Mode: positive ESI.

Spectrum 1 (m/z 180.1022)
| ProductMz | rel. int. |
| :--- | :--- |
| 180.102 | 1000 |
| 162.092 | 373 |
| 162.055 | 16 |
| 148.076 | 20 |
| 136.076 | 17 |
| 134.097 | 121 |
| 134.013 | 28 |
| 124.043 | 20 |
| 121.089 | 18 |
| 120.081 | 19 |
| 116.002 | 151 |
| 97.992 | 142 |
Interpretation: Assigned ions: 162.092 C10H12NO+, 148.076 C9H10NO+, 134.097 C9H12N+. Ion C10H14NO2+, likely [M+H]+ of C10H13NO2; structure open. Confidence 0.93. Retention time: 75 s.
Possible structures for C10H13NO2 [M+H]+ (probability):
  fusaric acid, CCCCc1ccc(C(=O)O)nc1: 0.20
  3-(5-ethyl-2-pyridinyl)propanoic acid, CCc1ccc(CCC(=O)O)nc1: 0.04
  not listed: 0.76

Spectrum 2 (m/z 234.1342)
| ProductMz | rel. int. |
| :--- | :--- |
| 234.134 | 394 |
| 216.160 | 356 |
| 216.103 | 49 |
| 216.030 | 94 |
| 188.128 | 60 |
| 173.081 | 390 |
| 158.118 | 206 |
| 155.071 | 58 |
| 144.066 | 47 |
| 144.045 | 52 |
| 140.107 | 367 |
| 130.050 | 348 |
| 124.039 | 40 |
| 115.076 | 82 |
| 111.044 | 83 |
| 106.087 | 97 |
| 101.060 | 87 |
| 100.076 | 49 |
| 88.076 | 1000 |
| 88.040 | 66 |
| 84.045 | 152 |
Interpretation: Ion C10H20NO5+, likely [M+H]+ of C10H19NO5; structure open. Confidence 1.00. Retention time: 72 s.

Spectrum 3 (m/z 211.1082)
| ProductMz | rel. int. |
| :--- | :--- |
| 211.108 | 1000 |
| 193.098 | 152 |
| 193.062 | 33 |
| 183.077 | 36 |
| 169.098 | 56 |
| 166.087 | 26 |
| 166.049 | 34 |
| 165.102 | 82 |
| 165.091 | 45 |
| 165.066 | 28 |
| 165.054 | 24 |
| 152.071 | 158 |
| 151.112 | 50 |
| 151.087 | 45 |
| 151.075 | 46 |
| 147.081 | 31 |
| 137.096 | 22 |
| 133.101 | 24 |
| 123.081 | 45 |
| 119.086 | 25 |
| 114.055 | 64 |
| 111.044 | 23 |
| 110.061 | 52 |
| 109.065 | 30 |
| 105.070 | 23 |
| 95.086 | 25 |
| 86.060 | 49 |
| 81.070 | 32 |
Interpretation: Main product ions: 193.098 C10H13N2O2+, 152.071 C8H10NO2+. The ion is C10H15N2O3+. Confidence 0.98. Retention time: 74 s.

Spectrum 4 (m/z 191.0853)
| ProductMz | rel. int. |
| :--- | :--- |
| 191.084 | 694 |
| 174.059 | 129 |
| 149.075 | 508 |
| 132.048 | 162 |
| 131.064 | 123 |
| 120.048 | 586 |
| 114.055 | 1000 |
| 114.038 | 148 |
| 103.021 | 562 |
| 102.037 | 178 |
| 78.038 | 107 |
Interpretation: Ion C7H15N2O2S+, likely [M+H]+ of C7H14N2O2S; structure open. Class: Carboxylic acids and derivatives. Confidence 0.90. Retention time: 71 s.
Possible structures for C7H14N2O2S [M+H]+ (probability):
  S-[2-(3-aminopropanoylamino)ethyl] ethanethioate, CC(=O)SCCNC(=O)CCN: 0.38
  CC(=O)NCCC(=O)SCCN (in silico): 0.04
  not listed: 0.58

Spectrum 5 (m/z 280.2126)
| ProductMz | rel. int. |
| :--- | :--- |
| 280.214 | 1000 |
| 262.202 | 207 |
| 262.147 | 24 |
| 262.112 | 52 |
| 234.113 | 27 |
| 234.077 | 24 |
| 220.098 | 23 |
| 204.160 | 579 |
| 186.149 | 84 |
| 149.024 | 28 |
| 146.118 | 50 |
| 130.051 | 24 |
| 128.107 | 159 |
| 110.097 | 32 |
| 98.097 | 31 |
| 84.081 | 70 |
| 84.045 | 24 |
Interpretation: Ion C13H30NO5+, likely [M+H]+ of C13H29NO5; structure open. Confidence 0.91. Retention time: 83 s.

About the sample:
Source given for the study: environmental samples
MS platform: Q Exactive
Preparation in this study: Water and aerosol filter extracts cleaned up by PPL solid-phase extraction, analysed by non-targeted LC-MS/MS on a Q Exactive.
Study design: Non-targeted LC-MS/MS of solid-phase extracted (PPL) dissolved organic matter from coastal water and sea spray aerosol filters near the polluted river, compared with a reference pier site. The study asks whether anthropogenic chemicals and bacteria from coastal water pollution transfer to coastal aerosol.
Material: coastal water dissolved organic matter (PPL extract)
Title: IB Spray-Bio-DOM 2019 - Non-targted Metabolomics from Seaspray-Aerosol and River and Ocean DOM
